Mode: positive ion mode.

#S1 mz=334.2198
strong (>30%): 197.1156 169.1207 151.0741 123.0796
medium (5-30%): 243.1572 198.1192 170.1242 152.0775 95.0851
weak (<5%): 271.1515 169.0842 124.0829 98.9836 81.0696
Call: Likely formula C16H28O6 ([M+NH4]+, ion C16H32NO6+). Retention 16.3 min.
Peaks:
243.1572: C13H23O4+
169.1207: C10H17O2+
151.0741: C9H11O2+
123.0796: C8H11O+
95.0851: C7H11+

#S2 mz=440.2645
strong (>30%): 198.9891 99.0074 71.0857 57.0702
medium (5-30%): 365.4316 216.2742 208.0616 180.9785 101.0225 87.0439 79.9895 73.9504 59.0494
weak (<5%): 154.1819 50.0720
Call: Level 2: Docusate | C20H38O7S | [M+NH4]+ | CCCCC(CC)COC(=O)CC(C(=O)OCC(CC)CCCC)S(=O)(=O)O. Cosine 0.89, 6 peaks. Retention 16.5 min.
Peaks:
198.9891: C4H7O7S+
180.9785: C4H5O6S+
101.0225: C4H5O3+
99.0074: C4H3O3+
71.0857: C5H11+
57.0702: C4H9+ (piece *CCCC)

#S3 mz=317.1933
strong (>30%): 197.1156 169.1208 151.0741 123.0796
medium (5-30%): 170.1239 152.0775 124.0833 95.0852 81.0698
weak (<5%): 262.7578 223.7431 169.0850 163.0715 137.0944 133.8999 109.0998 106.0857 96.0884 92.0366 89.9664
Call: The ion is C16H29O6+. This ion alone may not settle the call. Retention 16.3 min.
Peaks:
197.1156: C11H17O3+
169.1208: C10H17O2+
151.0741: C9H11O2+
123.0796: C8H11O+
95.0852: C7H11+
81.0698: C6H9+

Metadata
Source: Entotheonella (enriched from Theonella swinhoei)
Acquired on: Q Exactive
Preparation in this study: Whole sponge extracts and extracts of Entotheonella-enriched cell fractions from differential centrifugation; UPLC-MS/MS or nanoLC-MS/MS on a Q Exactive.
Dataset: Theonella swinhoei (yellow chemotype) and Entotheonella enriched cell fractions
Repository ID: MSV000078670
